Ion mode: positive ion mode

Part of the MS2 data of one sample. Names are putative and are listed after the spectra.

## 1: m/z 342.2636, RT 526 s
strong (>30%): 85.028 [C4H5O2+] 342.263 [C19H36NO4+ (precursor)]
medium (5-30%): 283.190 [C16H27O4+] 157.049 [C7H9O4+] 181.158 [C12H21O+]
weak (<5%): 307.191 97.101 [C7H13+] 301.139 199.169 83.085 95.085 293.173 325.200 121.101 133.101 81.070 144.101
## 2: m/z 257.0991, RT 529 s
strong (>30%): 115.054 [C9H7+] 193.101 [C15H13+] 257.098 [C16H17OS+ (precursor)]
medium (5-30%): 178.077 [C14H10+•] 91.054 [C7H7+]
weak (<5%): 165.069
## 3: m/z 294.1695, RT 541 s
strong (>30%): 277.143 [C16H21O4+] 259.133 [C16H19O3+] 231.138 [C15H19O2+] 241.122 [C16H17O2+]
medium (5-30%): 203.107 [C13H15O2+] 221.117 [C13H17O3+] 215.107 [C14H15O2+] 165.091 [C10H13O2+] 217.121 [C14H17O2+] 277.178 189.091 [C12H13O2+] 213.127 [C15H17O+] 161.096 [C11H13O+] 259.168 193.122 [C12H17O2+] 189.127 [C13H17O+] 276.198 171.138 [C10H19O2+] 151.075 [C9H11O2+] 93.070 [C7H9+] 233.153 [C15H21O2+] 139.075 [C8H11O2+]
## 4: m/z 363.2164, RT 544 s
strong (>30%): 363.215 [C21H31O5+ (precursor)]
medium (5-30%): 304.202 [C19H28O3+•] 133.101 [C10H13+] 275.127 [C16H19O4+] 105.070 [C8H9+] 345.204 [C21H29O4+] 215.107 [C14H15O2+] 331.190 [C20H27O4+] 161.095 [C11H13O+] 171.117 [C13H15+] 107.085 [C8H11+] 95.085 [C7H11+] 159.116 [C12H15+] 187.112 [C13H15O+] 109.064 [C7H9O+] 81.070 [C6H9+] 211.148 [C16H19+] 211.132 [C12H19O3+] 271.168 [C18H23O2+] 109.101 [C8H13+] 95.049 [C6H7O+] 119.085 [C9H11+]
## 5: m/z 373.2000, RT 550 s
strong (>30%): 373.198 [C22H29O5+ (precursor)]
medium (5-30%): 253.158 [C18H21O+] 125.060 [C7H9O2+] 159.116 [C12H15+] 145.101 [C11H13+] 131.085 [C10H11+] 355.189 [C22H27O4+] 109.065 [C7H9O+] 119.085 [C9H11+] 157.101 [C12H13+] 105.069 [C8H9+] 169.102 [C13H13+] 187.112 [C13H15O+] 327.194 [C21H27O3+] 183.116 [C14H15+] 143.085 [C11H11+] 147.117 [C11H15+] 93.070 [C7H9+] 201.127 [C14H17O+] 81.070 [C6H9+] 271.169 [C18H23O2+] 95.085 [C7H11+]
## 6: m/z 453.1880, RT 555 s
strong (>30%): 193.047 [C8H10NaO4+] 435.173
medium (5-30%): 109.101 [C8H13+] 309.146 [C18H22NaO3+] 107.086 [C8H11+] 149.021 [C6H6NaO3+] 121.101 [C9H13+] 283.130 [C16H20NaO3+] 337.141 [C19H22NaO4+] 93.070 [C7H9+] 417.167 95.085 [C7H11+] 135.117 [C10H15+] 119.085 [C9H11+] 81.070 [C6H9+] 85.065 [C5H9O+]
weak (<5%): 171.117 [C13H15+] 109.065 [C7H9O+] 97.065 [C6H9O+] 417.225 135.080 [C9H11O+] 95.049 [C6H7O+]
## 7: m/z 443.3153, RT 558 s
strong (>30%): 425.306 [C28H41O3+] 107.085 [C8H11+] 355.227 [C23H31O3+] 343.226 [C22H31O3+] 443.316 [C28H43O4+ (precursor)] 95.085 [C7H11+] 263.163 [C16H23O3+] 93.070 [C7H9+] 81.070 [C6H9+]
medium (5-30%): 133.101 [C10H13+] 83.086 [C6H11+] 121.101 [C9H13+] 171.116 [C13H15+] 109.101 [C8H13+] 119.086 [C9H11+] 105.070 [C8H9+] 159.117 [C12H15+] 407.299 145.101 [C11H13+] 187.147 [C14H19+] 161.095 [C11H13O+] 173.132 [C13H17+]
## 8: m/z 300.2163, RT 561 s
strong (>30%): 216.159 [C11H22NO3+] 170.154 [C10H20NO+]
medium (5-30%): 153.127 [C10H17O+] 254.211 [C15H28NO2+] 152.143 [C10H18N+] 198.148 [C11H20NO2+] 85.065 [C5H9O+] 142.086 [C7H12NO2+] 141.127 [C9H17O+] 300.217 [C16H30NO4+ (precursor)] 98.096 [C6H12N+]
weak (<5%): 135.117 [C10H15+] 282.206 111.080 102.091 97.065 125.096 93.070
## 9: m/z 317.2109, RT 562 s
strong (>30%): 317.211 [C20H29O3+ (precursor)] 299.200 [C20H27O2+] 107.049 [C7H7O+]
medium (5-30%): 119.086 [C9H11+] 107.085 [C8H11+] 111.080 [C7H11O+] 299.163 95.085 [C7H11+] 145.101 [C11H13+] 101.060 [C5H9O2+] 161.095 [C11H13O+] 159.117 [C12H15+] 105.070 [C8H9+] 133.101 [C10H13+] 135.080 [C9H11O+] 121.101 [C9H13+] 81.070 [C6H9+] 131.086 [C10H11+] 93.070 [C7H9+] 147.117 [C11H15+] 109.101 [C8H13+] 171.117 [C13H15+]
## 10: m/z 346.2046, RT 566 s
strong (>30%): 134.027 [C4H8NO2S+] 111.117 [C8H15+]
medium (5-30%): 88.021 [C3H6NS+] 244.136 [C12H22NO2S+] 346.204 [C17H32NO4S+ (precursor)] 262.146 [C12H24NO3S+] 136.042 [C4H10NO2S+] 218.084 [C9H16NO3S+] 216.069 [C9H14NO3S+]
weak (<5%): 184.096 [C9H14NO3+] 132.011 [C4H6NO2S+] 100.039 [C4H6NO2+] 328.195 174.058 202.107 188.074 318.209 236.095 132.102 127.111 159.084 234.079
## 11: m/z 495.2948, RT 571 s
strong (>30%): 441.262 [C27H37O5+] 153.091 [C9H13O2+]
medium (5-30%): 109.101 [C8H13+] 81.070 [C6H9+] 149.096 [C10H13O+] 423.251 [C27H35O4+] 459.273 [C27H39O6+] 395.258 [C26H35O3+] 113.060 [C6H9O2+] 263.163 [C16H23O3+] 357.207 245.153 [C16H21O2+] 159.117 [C12H15+] 181.086 [C10H13O3+] 369.206 135.081 [C9H11O+] 83.049 [C5H7O+] 119.085 [C9H11+] 95.086 [C7H11+] 93.070 [C7H9+] 454.301 123.080 [C8H11O+]
## 12: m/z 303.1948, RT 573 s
strong (>30%): 303.194 [C19H27O3+ (precursor)]
medium (5-30%): 170.108 [C13H14+•] 285.184 [C19H25O2+] 216.113 147.116 [C11H15+] 95.085 [C7H11+] 107.085 [C8H11+] 151.075 [C9H11O2+] 169.103 119.085 [C9H11+] 159.116 [C12H15+] 133.101 [C10H13+] 123.080 [C8H11O+] 93.070 [C7H9+] 81.070 [C6H9+] 145.101 [C11H13+] 121.101 [C9H13+] 109.101 [C8H13+] 105.070 [C8H9+] 183.116 [C14H15+] 161.096 [C11H13O+] 179.106 [C11H15O2+]
## 13: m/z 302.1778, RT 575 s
strong (>30%): 169.104 [C10H17S+] 215.110 [C11H19O2S+] 232.136 [C11H22NO2S+]
medium (5-30%): 186.131 [C10H20NS+] 256.172 [C14H26NOS+] 127.057 [C7H11S+] 157.104 [C9H17S+] 135.117 [C10H15+] 88.076 [C4H10NO+] 302.178 [C15H28NO3S+ (precursor)]
weak (<5%): 113.042 [C6H9S+] 93.070 107.085 95.085 181.122 187.115 284.169 81.070
## 14: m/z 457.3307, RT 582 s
strong (>30%): 457.330 [C29H45O4+ (precursor)] 439.321 [C29H43O3+] 107.085 [C8H11+] 277.178 [C17H25O3+] 109.101 [C8H13+] 121.101 [C9H13+] 421.311 [C29H41O2+]
medium (5-30%): 95.086 [C7H11+] 81.070 [C6H9+] 119.085 [C9H11+] 97.101 [C7H13+] 93.070 [C7H9+] 133.101 [C10H13+] 135.117 [C10H15+] 147.117 [C11H15+] 145.101 [C11H13+] 157.101 [C12H13+] 247.169 [C16H23O2+] 227.143 [C16H19O+] 355.227 [C23H31O3+] 83.086 [C6H11+] 173.096 [C12H13O+]
## 15: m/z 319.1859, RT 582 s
strong (>30%): 123.117 [C9H15+] 125.096 [C8H13O+] 84.044 [C4H6NO+] 319.188 [C14H27N2O6+ (precursor)] 83.049 [C5H7O+] 107.085 [C8H11+] 122.109
medium (5-30%): 170.117 [C9H16NO2+] 86.060 [C4H8NO+] 301.179 81.070 [C6H9+] 95.085 [C7H11+] 121.101 [C9H13+] 109.101 [C8H13+] 245.153 301.215 140.119 83.086 [C6H11+] 119.085 [C9H11+] 139.111 [C9H15O+] 93.070 [C7H9+] 85.065 [C5H9O+]
## 16: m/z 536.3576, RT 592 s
strong (>30%): 104.107 [C5H14NO+] 536.360 [C30H50NO7+ (precursor)]
medium (5-30%): 285.147 [C18H21O3+] 133.101 [C10H13+] 145.101 [C11H13+] 132.102 [C6H14NO2+] 501.280 93.070 [C7H9+] 169.086 [C9H13O3+] 157.101 [C12H13+] 107.086 [C8H11+] 109.101 [C8H13+] 95.086 [C7H11+] 121.101 [C9H13+] 183.116 [C14H15+] 123.080 [C8H11O+] 518.342 495.312 81.070 [C6H9+] 101.060 [C5H9O2+] 147.117 [C11H15+] 121.065 [C8H9O+]
## 17: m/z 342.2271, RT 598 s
strong (>30%): 279.195 [C17H27O3+] 275.163 [C17H23O3+] 293.174 [C17H25O4+] 229.158 [C16H21O+] 325.200 [C18H29O5+] 149.096 [C10H13O+] 247.169 [C16H23O2+]
medium (5-30%): 257.153 [C17H21O2+] 311.184 [C17H27O5+] 191.106 201.163 [C15H21+] 215.143 [C15H19O+] 219.101 107.085 [C8H11+] 84.081 233.117 165.090 [C10H13O2+] 199.147 [C15H19+] 187.148 [C14H19+] 231.173 [C16H23O+] 121.101 [C9H13+] 249.185 [C16H25O2+]
## 18: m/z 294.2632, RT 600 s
strong (>30%): 89.060 151.096 [C6H15O4+] 133.086
medium (5-30%): 277.237 [C15H33O4+] 85.101 [C6H13+] 221.117 107.070 [C4H11O3+] 203.106
weak (<5%): 133.101 [C10H13+] 95.085 [C7H11+] 119.085
## 19: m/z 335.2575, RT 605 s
strong (>30%): 111.080 [C7H11O+] 95.085 [C7H11+] 81.070 [C6H9+] 335.258 [C21H35O3+ (precursor)] 161.132 [C12H17+] 119.085 [C9H11+] 107.085 [C8H11+] 123.117 [C9H15+] 93.070 [C7H9+] 99.080 [C6H11O+] 121.101 [C9H13+]
medium (5-30%): 85.065 [C5H9O+] 135.080 [C9H11O+] 151.111 [C10H15O+] 123.080 [C8H11O+] 147.117 [C11H15+] 133.101 [C10H13+] 317.247 [C21H33O2+] 109.101 [C8H13+] 159.116 [C12H15+] 137.096 [C9H13O+] 145.101 [C11H13+]
## 20: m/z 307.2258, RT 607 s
strong (>30%): 107.085 [C8H11+] 307.225 [C19H31O3+ (precursor)] 161.132 [C12H17+] 85.065 [C5H9O+] 95.085 [C7H11+] 109.101 [C8H13+] 81.070 [C6H9+] 289.215 [C19H29O2+] 119.085 [C9H11+] 177.163 [C13H21+] 121.101 [C9H13+] 289.179 145.101 [C11H13+] 133.101 [C10H13+] 93.070 [C7H9+] 105.070 [C8H9+] 147.116 [C11H15+] 159.116 [C12H15+] 79.054 [C6H7+] 271.205 [C19H27O+] 279.193 173.132 [C13H17+]
## 21: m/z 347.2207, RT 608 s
strong (>30%): 347.219 [C21H31O4+ (precursor)]
medium (5-30%): 107.086 [C8H11+] 329.209 [C21H29O3+] 119.085 [C9H11+] 81.070 [C6H9+] 159.117 [C12H15+] 105.070 [C8H9+] 121.101 [C9H13+] 109.101 [C8H13+] 95.085 [C7H11+] 145.101 [C11H13+] 171.116 [C13H15+] 131.085 [C10H11+] 123.080 [C8H11O+] 93.070 [C7H9+] 161.096 [C11H13O+] 149.096 [C10H13O+] 109.065 147.117 [C11H15+] 173.133 [C13H17+] 133.101 [C10H13+] 85.065
## 22: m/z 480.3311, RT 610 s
strong (>30%): 339.289 [C21H39O3+]
medium (5-30%): 95.085 [C7H11+] 81.070 [C6H9+] 109.101 [C8H13+] 83.085 [C6H11+] 107.085 [C8H11+] 97.101 [C7H13+] 121.101 [C9H13+] 133.101 [C10H13+] 93.070 [C7H9+] 135.116 [C10H15+] 149.132 [C11H17+]
weak (<5%): 123.117 [C9H15+] 97.065
## 23: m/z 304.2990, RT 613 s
strong (>30%): 304.299 [C21H38N+ (precursor)] 91.054 [C7H7+]
medium (5-30%): 212.237 [C14H30N+]
weak (<5%): 80.049 [C5H6N+]
## 24: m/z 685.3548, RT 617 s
strong (>30%): 685.352 [C36H54NaO11+ (precursor)] 641.365 [C35H54NaO9+]
medium (5-30%): 343.187 [C19H28NaO4+]
weak (<5%): 355.152 373.198 [C20H30NaO5+] 81.070 [C6H9+] 107.085 109.101 544.495 95.085 133.100 349.163 369.769 116.959 235.110 235.918
## 25: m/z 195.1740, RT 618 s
strong (>30%): 195.174 [C13H23O+ (precursor)]
medium (5-30%): 125.096 [C8H13O+]
weak (<5%): 89.060 139.111 [C9H15O+] 121.101 [C9H13+] 97.064 [C6H9O+] 81.070 [C6H9+] 111.080 [C7H11O+] 136.047 107.085 [C8H11+] 95.085 [C7H11+] 109.101 [C8H13+] 135.116 [C10H15+] 93.070 [C7H9+] 83.049 [C5H7O+] 153.127 [C10H17O+] 149.096 97.101 [C7H13+] 137.132 [C10H17+] 135.044 177.164 [C13H21+] 136.087

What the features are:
1 (342.2636): CAR 12:1, C19H35NO4, [M+H]+; acylcarnitine by its class-specific fragments.
2 (257.0991): The ion is C16H17OS+. Estimated probability 0.98.
3 (294.1695): C16H24NO4+; most likely C16H20O4 as [M+NH4]+. No structure assigned. Estimated probability 0.97.
Ranked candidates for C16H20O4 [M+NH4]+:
  CC1=C(C)C(=O)C(CCC2(C)CCC(=O)O2)=C(C)C1=O, p=24%
  CC(=CCC1=C(C)C(=O)C(C)=C(C)C1=O)CCC(=O)O, p=16%
  not listed, p=60%
4 (363.2164): C21H31O5+; most likely C21H30O5 as [M+H]+. No structure assigned.
5 (373.2000): The ion is C22H29O5+.
6 (453.1880): C24H30NaO7+; most likely C24H30O7 as [M+Na]+. No structure assigned.
7 (443.3153): The ion is C28H43O4+. Estimated probability 1.00.
8 (300.2163): C16H30NO4+; most likely C16H29NO4 as [M+H]+. No structure assigned. Likely class: Carboxylic acids and derivatives. Estimated probability 0.97.
9 (317.2109): The ion is C20H29O3+.
10 (346.2046): C17H32NO4S+; most likely C17H31NO4S as [M+H]+. No structure assigned. Estimated probability 0.77.
11 (495.2948): The ion is C27H43O8+. Estimated probability 0.99.
12 (303.1948): The ion is C19H27O3+.
13 (302.1778): The ion is C15H28NO3S+. Estimated probability 0.99.
14 (457.3307): The ion is C29H45O4+.
15 (319.1859): C14H27N2O6+; most likely C14H23NO6 as [M+NH4]+. No structure assigned. Another ion of the same compound would help confirm this.
16 (536.3576): The ion is C30H50NO7+.
Ranked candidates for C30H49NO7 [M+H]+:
  LDGCC 20:5, CCC=CCC=CCC=CCC=CCC=CCCCC(=O)OCC(O)COC(OCC[N+](C)(C)C)C(=O)[O-], p=30%
  not listed, p=70%
17 (342.2271): The ion is C18H32NO5+.
18 (294.2632): C15H36NO4+; most likely C15H32O4 as [M+NH4]+. No structure assigned. Likely class: Organooxygen compounds.
Ranked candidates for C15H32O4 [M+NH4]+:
  2-[2-(2-nonoxyethoxy)ethoxy]ethanol, CCCCCCCCCOCCOCCOCCO, p=45%
  2-[2-[2-(7-methyloctoxy)ethoxy]ethoxy]ethanol, CC(C)CCCCCCOCCOCCOCCO, p=4%
  not listed, p=51%
19 (335.2575): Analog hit: Dihydrotestosterone | CC12CCC3C(CCC4CC(=O)CCC43C)C1CCC2O | [M+H]+ | delta +44.0262 | +C2H4O. (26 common, 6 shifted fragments) Likely C21H34O3, observed as [M+H]+. The formula is firmer than the structure.
20 (307.2258): The ion is C19H31O3+.
21 (347.2207): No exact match. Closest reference: terpestacin, CC1=CCC2(C)C(=O)C(=O)C(=C(C)CO)C2CCC(C)C(O)CCC(C)=CCC1 ([M+H]+ 403.2843), shifted by -56.0626 (-C4H8). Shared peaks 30, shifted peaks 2. Formula C21H30O4, [M+H]+. The formula is firmer than the structure.
22 (480.3311): The ion is C27H46NO6+. Estimated probability 0.92.
23 (304.2990): The ion is C21H38N+.
24 (685.3548): C36H54NaO11+; most likely C36H54O11 as [M+Na]+. No structure assigned.
25 (195.1740): C13H23O+; most likely C13H22O as [M+H]+. No structure assigned.
